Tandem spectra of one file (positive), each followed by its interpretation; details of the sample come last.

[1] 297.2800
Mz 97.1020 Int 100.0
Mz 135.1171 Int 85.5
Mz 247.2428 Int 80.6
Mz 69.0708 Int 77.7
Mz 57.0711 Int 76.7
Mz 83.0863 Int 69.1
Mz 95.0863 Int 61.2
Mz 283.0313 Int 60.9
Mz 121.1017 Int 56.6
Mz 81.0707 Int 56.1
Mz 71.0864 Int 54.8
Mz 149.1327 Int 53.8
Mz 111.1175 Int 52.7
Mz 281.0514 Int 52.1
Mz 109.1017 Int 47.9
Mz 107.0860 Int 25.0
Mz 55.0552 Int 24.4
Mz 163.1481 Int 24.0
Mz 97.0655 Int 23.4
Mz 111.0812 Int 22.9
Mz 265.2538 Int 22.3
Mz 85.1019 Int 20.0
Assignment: Composition C19H37O2+; not identified further. Class: Fatty Acyls. Eluted at 9.0 min.

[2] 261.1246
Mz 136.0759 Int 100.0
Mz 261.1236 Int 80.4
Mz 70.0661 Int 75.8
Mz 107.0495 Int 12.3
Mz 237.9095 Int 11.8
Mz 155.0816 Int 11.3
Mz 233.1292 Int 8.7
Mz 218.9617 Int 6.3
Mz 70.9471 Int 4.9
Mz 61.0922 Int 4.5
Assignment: [M+H]+ of C14H16N2O3: cyclo(tyrosyl-prolyl), O=C1NC(Cc2ccc(O)cc2)C(=O)N2CCCC12, or an isomer much like it. Class: Carboxylic acids and derivatives. Eluted at 9.0 min.
Possible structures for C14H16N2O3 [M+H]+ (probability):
  cyclo(tyrosyl-prolyl), O=C1NC(Cc2ccc(O)cc2)C(=O)N2CCCC12: 0.97
  something else: 0.03

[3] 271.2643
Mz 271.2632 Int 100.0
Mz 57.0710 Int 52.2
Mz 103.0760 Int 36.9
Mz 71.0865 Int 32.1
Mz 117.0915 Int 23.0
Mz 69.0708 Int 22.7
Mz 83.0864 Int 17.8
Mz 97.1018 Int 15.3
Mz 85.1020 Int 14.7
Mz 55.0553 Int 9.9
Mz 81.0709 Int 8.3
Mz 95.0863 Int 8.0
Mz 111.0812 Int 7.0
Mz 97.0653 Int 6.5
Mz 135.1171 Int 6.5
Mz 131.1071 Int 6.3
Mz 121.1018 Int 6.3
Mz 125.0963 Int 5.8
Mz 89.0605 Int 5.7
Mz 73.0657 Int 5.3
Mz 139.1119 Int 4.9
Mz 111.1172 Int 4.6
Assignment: C17H35O2+; most likely C17H34O2 as [M+H]+. No structure assigned. Class: Fatty Acyls. Eluted at 9.1 min.
Possible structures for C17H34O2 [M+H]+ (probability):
  Methyl hexadecanoate, CCCCCCCCCCCCCCCC(=O)OC: 0.38
  something else: 0.62

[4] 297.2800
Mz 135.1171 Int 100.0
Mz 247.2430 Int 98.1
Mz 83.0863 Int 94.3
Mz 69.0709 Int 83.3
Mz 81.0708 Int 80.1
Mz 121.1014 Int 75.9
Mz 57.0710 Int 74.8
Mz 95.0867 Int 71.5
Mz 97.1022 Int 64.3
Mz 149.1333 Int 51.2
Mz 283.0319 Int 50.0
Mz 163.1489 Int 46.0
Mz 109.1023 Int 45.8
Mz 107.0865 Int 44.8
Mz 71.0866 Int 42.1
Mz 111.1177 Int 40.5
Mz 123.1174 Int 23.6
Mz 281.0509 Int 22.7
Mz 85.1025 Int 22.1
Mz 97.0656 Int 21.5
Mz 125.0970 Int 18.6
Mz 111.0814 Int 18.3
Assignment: Composition C19H37O2+; not identified further. Class: Fatty Acyls. Eluted at 9.1 min.

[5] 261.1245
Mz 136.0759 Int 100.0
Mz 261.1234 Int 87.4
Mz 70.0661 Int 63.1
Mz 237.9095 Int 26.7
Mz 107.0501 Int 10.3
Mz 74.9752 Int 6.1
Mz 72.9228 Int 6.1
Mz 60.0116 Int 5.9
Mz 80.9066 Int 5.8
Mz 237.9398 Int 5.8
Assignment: [M+H]+ of C14H16N2O3: cyclo(tyrosyl-prolyl), O=C1NC(Cc2ccc(O)cc2)C(=O)N2CCCC12, or an isomer much like it. Class: Carboxylic acids and derivatives. Eluted at 9.1 min.
Possible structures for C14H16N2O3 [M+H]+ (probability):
  cyclo(tyrosyl-prolyl), O=C1NC(Cc2ccc(O)cc2)C(=O)N2CCCC12: 0.46
  something else: 0.54

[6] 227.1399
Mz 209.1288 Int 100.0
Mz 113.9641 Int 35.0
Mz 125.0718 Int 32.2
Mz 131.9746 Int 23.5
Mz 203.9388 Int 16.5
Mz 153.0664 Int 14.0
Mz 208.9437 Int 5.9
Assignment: C11H19N2O3+; most likely C11H18N2O3 as [M+H]+. No structure assigned. Eluted at 9.1 min.

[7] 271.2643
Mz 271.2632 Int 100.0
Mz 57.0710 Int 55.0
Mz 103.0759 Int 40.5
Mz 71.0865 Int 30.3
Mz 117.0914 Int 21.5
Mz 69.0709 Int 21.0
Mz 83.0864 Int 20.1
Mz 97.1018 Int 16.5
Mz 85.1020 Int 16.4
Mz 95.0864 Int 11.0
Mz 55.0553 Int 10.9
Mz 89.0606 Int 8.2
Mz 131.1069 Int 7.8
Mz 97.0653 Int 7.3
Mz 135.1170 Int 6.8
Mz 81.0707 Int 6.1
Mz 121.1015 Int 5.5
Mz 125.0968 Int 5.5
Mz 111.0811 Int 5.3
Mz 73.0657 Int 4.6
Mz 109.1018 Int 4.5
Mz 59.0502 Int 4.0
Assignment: C17H35O2+; most likely C17H34O2 as [M+H]+. No structure assigned. Class: Fatty Acyls. Eluted at 9.1 min.
Possible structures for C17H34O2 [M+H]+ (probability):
  Methyl hexadecanoate, CCCCCCCCCCCCCCCC(=O)OC: 0.38
  something else: 0.62

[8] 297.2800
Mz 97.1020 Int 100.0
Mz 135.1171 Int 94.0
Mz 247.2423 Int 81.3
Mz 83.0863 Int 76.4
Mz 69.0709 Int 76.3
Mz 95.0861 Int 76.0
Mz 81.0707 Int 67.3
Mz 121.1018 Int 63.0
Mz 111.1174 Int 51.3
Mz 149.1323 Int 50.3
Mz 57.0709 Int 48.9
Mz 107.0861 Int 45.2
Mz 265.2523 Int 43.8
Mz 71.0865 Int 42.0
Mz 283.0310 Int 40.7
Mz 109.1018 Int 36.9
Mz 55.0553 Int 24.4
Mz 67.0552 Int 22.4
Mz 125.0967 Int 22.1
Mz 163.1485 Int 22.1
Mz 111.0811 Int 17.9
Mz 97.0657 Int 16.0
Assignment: Composition C19H37O2+; not identified further. Class: Fatty Acyls. Eluted at 9.1 min.

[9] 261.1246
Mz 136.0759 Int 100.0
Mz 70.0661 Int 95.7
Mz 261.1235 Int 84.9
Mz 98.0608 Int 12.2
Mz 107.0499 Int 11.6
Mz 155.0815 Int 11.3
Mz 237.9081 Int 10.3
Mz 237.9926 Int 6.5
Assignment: Level 2: cyclo(tyrosyl-prolyl) | C14H16N2O3 | [M+H]+ | O=C1C(Cc2ccc(O)cc2)N=C(O)C2CCCN12. Belongs to Carboxylic acids and derivatives. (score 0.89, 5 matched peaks). Eluted at 9.1 min.

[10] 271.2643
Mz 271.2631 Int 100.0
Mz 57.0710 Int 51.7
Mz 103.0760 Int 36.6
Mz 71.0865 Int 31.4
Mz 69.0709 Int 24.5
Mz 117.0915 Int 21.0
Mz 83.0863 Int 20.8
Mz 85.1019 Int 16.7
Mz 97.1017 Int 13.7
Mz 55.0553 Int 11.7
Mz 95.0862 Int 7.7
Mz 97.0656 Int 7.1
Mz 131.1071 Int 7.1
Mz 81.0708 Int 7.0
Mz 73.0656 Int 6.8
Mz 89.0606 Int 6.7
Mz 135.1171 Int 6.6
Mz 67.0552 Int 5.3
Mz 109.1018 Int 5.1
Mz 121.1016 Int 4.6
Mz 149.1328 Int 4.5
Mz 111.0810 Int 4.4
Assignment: C17H35O2+; most likely C17H34O2 as [M+H]+. No structure assigned. Class: Fatty Acyls. Eluted at 9.1 min.
Possible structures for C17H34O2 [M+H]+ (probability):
  Methyl hexadecanoate, CCCCCCCCCCCCCCCC(=O)OC: 0.38
  something else: 0.62

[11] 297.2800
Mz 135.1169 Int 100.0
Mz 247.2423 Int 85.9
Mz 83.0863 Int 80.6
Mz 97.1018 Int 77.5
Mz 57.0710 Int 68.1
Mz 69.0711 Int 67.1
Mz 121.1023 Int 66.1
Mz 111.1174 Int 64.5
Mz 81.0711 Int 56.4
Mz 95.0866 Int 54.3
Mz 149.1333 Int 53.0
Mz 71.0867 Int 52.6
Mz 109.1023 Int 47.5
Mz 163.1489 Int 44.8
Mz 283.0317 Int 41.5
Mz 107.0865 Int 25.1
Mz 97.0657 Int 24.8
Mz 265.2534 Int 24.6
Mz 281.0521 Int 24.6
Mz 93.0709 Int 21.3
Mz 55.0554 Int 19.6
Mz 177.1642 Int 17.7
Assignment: Composition C19H37O2+; not identified further. Class: Fatty Acyls. Eluted at 9.1 min.

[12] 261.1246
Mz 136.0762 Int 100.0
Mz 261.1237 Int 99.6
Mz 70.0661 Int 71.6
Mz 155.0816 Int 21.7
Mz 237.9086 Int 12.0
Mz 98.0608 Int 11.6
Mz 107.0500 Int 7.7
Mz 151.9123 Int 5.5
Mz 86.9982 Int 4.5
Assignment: Putatively cyclo(tyrosyl-prolyl) (C14H16N2O3, [M+H]+): O=C1C(Cc2ccc(O)cc2)N=C(O)C2CCCN12. Belongs to Organic acids and derivatives > Carboxylic acids and derivatives. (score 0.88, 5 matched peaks). Eluted at 9.1 min.

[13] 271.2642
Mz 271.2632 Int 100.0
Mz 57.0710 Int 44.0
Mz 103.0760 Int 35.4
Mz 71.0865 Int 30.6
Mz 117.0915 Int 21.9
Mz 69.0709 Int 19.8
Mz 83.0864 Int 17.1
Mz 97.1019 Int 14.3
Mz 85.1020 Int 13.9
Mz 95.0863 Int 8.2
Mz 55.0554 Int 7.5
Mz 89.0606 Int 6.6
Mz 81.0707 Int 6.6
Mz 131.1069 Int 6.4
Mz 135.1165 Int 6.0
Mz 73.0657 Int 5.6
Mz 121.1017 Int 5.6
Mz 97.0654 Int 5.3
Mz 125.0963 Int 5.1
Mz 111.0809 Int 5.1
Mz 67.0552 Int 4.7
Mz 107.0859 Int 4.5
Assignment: C17H35O2+; most likely C17H34O2 as [M+H]+. No structure assigned. Class: Fatty Acyls. Eluted at 9.1 min.
Possible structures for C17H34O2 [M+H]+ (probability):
  Methyl hexadecanoate, CCCCCCCCCCCCCCCC(=O)OC: 0.38
  something else: 0.62

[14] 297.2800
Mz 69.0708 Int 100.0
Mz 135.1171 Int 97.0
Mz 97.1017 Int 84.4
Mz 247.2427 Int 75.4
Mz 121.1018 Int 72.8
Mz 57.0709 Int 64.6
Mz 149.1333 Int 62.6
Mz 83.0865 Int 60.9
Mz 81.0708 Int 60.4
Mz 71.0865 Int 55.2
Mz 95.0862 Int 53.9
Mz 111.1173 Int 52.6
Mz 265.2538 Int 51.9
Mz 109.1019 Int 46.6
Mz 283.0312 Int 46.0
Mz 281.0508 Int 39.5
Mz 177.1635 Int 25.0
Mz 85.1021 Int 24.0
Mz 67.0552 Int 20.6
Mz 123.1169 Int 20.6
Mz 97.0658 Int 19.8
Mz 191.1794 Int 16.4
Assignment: Composition C19H37O2+; not identified further. Class: Fatty Acyls. Eluted at 9.1 min.

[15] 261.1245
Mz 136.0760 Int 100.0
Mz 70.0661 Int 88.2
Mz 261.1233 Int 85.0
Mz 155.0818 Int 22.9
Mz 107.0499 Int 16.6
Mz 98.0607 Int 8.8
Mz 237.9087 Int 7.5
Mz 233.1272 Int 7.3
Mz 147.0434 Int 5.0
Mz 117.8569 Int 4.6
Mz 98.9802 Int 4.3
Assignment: Level 2: cyclo(tyrosyl-prolyl) | C14H16N2O3 | [M+H]+ | O=C1C(Cc2ccc(O)cc2)N=C(O)C2CCCN12. (Organic acids and derivatives > Carboxylic acids and derivatives). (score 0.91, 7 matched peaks). Eluted at 9.1 min.

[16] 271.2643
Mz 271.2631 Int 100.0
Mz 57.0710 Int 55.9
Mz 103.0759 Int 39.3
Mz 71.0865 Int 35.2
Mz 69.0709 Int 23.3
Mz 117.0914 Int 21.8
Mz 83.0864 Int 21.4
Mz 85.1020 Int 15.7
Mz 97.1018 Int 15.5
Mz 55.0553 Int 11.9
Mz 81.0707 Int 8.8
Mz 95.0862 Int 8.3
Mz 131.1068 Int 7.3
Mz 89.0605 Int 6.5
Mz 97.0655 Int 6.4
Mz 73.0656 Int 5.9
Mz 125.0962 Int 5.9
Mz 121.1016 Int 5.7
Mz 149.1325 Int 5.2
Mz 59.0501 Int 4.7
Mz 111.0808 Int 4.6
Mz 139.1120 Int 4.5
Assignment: C17H35O2+; most likely C17H34O2 as [M+H]+. No structure assigned. Class: Fatty Acyls. Eluted at 9.2 min.
Possible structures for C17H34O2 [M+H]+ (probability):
  Methyl hexadecanoate, CCCCCCCCCCCCCCCC(=O)OC: 0.38
  something else: 0.62

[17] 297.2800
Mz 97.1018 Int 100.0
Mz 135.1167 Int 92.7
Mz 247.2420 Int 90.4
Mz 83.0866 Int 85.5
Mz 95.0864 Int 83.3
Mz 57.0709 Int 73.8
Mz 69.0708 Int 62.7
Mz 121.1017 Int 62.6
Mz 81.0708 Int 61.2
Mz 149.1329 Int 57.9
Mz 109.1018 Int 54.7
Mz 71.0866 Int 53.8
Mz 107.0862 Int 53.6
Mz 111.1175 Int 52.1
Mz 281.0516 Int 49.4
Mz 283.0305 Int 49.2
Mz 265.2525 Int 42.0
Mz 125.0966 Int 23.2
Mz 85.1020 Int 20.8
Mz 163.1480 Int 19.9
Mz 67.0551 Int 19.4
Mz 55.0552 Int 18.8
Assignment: Composition C19H37O2+; not identified further. Class: Fatty Acyls. Eluted at 9.2 min.

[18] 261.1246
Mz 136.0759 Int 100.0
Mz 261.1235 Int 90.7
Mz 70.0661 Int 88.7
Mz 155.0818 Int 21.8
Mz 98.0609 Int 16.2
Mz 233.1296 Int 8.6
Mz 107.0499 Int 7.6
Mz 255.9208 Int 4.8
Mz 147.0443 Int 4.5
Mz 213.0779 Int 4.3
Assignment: [M+H]+ of C14H16N2O3: cyclo(tyrosyl-prolyl), O=C1NC(Cc2ccc(O)cc2)C(=O)N2CCCC12, or an isomer much like it. Class: Carboxylic acids and derivatives. Eluted at 9.2 min.
Possible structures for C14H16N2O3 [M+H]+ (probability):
  cyclo(tyrosyl-prolyl), O=C1NC(Cc2ccc(O)cc2)C(=O)N2CCCC12: 0.98
  something else: 0.02

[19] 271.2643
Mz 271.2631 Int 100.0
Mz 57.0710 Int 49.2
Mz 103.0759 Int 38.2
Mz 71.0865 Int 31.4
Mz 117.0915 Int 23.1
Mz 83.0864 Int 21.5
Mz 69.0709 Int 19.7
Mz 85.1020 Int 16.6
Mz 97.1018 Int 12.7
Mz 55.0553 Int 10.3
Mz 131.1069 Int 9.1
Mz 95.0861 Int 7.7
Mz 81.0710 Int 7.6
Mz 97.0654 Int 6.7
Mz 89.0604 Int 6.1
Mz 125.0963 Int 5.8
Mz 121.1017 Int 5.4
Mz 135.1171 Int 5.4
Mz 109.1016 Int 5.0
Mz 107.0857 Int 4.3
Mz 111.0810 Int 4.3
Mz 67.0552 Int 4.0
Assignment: C17H35O2+; most likely C17H34O2 as [M+H]+. No structure assigned. Class: Fatty Acyls. Eluted at 9.2 min.
Possible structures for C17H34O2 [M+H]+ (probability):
  Methyl hexadecanoate, CCCCCCCCCCCCCCCC(=O)OC: 0.38
  something else: 0.62

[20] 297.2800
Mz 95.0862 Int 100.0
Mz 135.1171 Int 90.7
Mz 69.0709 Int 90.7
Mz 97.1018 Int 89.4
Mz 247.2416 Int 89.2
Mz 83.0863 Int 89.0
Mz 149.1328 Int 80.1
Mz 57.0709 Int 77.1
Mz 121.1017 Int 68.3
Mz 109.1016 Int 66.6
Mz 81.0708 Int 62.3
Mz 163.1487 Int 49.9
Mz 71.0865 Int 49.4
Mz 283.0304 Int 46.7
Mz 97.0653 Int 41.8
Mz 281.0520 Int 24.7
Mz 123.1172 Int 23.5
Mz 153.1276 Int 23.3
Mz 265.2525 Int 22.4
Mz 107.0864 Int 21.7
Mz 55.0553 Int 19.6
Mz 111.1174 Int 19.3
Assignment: Composition C19H37O2+; not identified further. Class: Fatty Acyls. Eluted at 9.2 min.

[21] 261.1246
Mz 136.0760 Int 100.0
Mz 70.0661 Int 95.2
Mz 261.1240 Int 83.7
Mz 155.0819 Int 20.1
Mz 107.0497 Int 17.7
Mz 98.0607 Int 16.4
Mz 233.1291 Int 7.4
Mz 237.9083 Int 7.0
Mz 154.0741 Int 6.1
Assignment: Neutral formula C14H16N2O3 ([M+H]+); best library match cyclo(tyrosyl-prolyl), SMILES O=C1C(Cc2ccc(O)cc2)N=C(O)C2CCCN12. Compound class: Organic acids and derivatives > Carboxylic acids and derivatives. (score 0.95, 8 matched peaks). Eluted at 9.2 min.

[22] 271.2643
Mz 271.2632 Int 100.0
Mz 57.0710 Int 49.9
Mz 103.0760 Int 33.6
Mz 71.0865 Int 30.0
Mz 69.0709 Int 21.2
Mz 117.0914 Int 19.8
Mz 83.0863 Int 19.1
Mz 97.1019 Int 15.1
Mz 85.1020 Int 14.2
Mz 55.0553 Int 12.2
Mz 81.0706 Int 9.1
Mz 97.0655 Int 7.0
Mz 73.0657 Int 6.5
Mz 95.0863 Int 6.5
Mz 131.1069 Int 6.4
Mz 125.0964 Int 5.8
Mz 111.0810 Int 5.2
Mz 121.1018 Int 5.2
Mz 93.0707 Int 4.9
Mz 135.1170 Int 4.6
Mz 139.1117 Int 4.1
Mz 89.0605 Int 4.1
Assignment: C17H35O2+; most likely C17H34O2 as [M+H]+. No structure assigned. Class: Fatty Acyls. Eluted at 9.2 min.
Possible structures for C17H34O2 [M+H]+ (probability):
  Methyl hexadecanoate, CCCCCCCCCCCCCCCC(=O)OC: 0.38
  something else: 0.62

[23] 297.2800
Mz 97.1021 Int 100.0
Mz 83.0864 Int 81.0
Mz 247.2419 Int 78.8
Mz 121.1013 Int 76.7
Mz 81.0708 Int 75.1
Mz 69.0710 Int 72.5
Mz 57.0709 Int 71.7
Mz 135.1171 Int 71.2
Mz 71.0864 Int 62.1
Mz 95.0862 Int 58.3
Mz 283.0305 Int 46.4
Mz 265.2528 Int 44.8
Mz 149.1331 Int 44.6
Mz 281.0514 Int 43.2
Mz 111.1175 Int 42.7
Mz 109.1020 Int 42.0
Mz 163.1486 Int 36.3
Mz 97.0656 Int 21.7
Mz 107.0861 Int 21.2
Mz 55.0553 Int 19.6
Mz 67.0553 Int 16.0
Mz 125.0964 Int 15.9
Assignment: Composition C19H37O2+; not identified further. Class: Fatty Acyls. Eluted at 9.2 min.

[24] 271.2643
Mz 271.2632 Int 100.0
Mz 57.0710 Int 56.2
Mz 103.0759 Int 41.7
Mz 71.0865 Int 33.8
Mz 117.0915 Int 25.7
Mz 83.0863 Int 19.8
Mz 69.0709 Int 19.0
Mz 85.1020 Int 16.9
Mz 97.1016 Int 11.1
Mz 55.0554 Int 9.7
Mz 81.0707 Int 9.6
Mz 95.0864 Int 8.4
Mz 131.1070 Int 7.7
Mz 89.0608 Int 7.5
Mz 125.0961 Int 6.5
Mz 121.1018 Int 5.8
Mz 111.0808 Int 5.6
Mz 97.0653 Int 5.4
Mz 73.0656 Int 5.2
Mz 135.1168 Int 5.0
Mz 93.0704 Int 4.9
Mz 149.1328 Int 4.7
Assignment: C17H35O2+; most likely C17H34O2 as [M+H]+. No structure assigned. Class: Fatty Acyls. Eluted at 9.2 min.
Possible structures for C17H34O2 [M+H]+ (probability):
  Methyl hexadecanoate, CCCCCCCCCCCCCCCC(=O)OC: 0.38
  something else: 0.62

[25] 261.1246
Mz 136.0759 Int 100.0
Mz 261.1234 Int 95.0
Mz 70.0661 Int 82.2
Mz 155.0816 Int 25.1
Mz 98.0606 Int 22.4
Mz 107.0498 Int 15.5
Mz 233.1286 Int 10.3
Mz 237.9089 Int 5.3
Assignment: [M+H]+ of C14H16N2O3: cyclo(tyrosyl-prolyl), O=C1NC(Cc2ccc(O)cc2)C(=O)N2CCCC12, or an isomer much like it. Class: Carboxylic acids and derivatives. Eluted at 9.2 min.
Possible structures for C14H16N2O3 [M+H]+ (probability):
  cyclo(tyrosyl-prolyl), O=C1NC(Cc2ccc(O)cc2)C(=O)N2CCCC12: 0.99
  something else: 0.01

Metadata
Sample origin: Streptomyces coelicolor
Instrument: Diones UltiMate 3000
Preparation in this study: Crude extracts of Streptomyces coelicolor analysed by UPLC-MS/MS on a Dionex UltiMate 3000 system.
Title: Streptomyces data August 2019
